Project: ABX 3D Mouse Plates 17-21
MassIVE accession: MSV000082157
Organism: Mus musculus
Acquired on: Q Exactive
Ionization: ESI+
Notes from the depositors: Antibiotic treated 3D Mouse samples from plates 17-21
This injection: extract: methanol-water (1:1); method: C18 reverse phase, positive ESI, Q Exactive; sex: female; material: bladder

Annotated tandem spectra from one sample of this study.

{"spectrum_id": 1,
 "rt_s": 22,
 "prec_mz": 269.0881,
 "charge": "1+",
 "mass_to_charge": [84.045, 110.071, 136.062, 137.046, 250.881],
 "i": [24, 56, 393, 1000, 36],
 "annotation": ["", "C5H8N3+", "", "C5H5N4O+ (piece *n1cnc2c(=O)nc[nH]c21)", ""]}
Interpretation: Inosine, O=c1nc[nH]c2c1ncn2C1OC(CO)C(O)C1O; C10H12N4O5, [M+H]+. No standard was run.
Candidates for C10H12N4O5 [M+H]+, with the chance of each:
  Inosine, O=c1nc[nH]c2c1ncn2C1OC(CO)C(O)C1O 91%
  none of these 9%

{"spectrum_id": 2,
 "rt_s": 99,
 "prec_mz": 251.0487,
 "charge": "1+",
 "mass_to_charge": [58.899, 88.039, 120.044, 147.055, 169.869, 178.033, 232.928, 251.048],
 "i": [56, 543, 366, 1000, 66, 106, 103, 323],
 "annotation": ["", "C3H6NO2+", "C7H6NO+", "C8H7N2O+", "", "C9H8NOS+", "", "precursor"]}
Interpretation: Likely formula C11H10N2O3S ([M+H]+, ion C11H11N2O3S+).
Candidates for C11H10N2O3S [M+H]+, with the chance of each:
  O=C(O)C1CSC2(N1)C(=O)Nc1ccccc12 11%
  O=C(O)C1CSC2Nc3ccccc3C(=O)N21 (in silico) 7%
  O=C(O)C1CSC(c2nc3ccccc3o2)N1 (in silico) 6%
  none of these 76%

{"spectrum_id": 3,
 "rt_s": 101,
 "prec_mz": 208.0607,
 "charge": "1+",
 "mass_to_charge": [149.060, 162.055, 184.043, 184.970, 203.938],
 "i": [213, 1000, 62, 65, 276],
 "annotation": ["C9H9O2+", "C9H8NO2+", "", "", ""]}
Interpretation: Likely formula C10H9NO4 ([M+H]+, ion C10H10NO4+).

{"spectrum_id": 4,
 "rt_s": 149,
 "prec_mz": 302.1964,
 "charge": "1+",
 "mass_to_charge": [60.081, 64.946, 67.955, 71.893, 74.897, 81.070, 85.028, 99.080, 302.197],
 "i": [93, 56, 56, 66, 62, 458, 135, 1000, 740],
 "annotation": ["C3H10N+", "", "", "", "", "C6H9+", "C4H5O2+", "C6H11O+", "precursor"]}
Interpretation: Composition C15H28NO5+; not identified further.

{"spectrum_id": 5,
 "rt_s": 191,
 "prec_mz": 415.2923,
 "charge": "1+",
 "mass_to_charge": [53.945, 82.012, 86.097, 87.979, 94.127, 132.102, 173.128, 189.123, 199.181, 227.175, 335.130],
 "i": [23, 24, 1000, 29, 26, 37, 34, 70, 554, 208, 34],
 "annotation": ["", "", "C5H12N+", "", "", "", "", "C8H17N2O3+", "C11H23N2O+", "", ""]}
Interpretation: Likely formula C20H38N4O5 ([M+H]+, ion C20H39N4O5+).

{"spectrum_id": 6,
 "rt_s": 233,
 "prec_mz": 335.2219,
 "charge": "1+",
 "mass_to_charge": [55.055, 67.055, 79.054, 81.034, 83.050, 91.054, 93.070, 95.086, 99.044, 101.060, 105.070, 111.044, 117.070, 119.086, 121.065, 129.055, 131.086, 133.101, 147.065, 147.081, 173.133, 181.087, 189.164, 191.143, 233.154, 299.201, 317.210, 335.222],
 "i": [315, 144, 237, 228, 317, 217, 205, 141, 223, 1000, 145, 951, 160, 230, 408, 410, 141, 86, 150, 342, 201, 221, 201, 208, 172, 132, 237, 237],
 "annotation": ["C4H7+", "C5H7+", "C6H7+", "", "C5H7O+", "C7H7+", "C7H9+", "C7H11+", "", "C5H9O2+", "C8H9+", "C6H7O2+", "C9H9+", "C9H11+", "C8H9O+", "C6H9O3+", "C10H11+", "", "C6H11O4+", "C10H11O+", "", "C10H13O3+", "", "", "", "C20H27O2+", "C20H29O3+", "precursor"]}
Interpretation: Level 3: related to the [M+H]+ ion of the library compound, CCC=CCC(O)C=CC1C(O)CC2OC(=CCCCC(=O)O)CC21, with -O (-15.9949 Da). (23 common, 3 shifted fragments) Formula C20H30O4, [M+H]+. The scaffold is a hypothesis.

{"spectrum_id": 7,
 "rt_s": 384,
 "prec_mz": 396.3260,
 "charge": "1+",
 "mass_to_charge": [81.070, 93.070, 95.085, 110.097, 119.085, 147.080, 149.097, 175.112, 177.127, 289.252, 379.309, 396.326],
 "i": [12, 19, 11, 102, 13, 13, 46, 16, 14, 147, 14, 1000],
 "annotation": ["C6H9+", "C7H9+", "C7H11+", "C7H12N+", "C9H11+", "C10H11O+", "C10H13O+", "C12H15O+", "C12H17O+", "C20H33O+", "", "precursor"]}
Interpretation: Tentative composition C27H42NO+.

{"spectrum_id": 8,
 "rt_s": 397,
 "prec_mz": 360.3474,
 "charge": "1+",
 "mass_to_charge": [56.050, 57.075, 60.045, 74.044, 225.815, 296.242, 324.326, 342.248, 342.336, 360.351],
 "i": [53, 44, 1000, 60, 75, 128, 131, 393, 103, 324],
 "annotation": ["C3H6N+", "", "C2H6NO+", "", "", "", "C21H42NO+", "", "C21H44NO2+", "precursor"]}
Interpretation: Composition C21H46NO3+; not identified further.
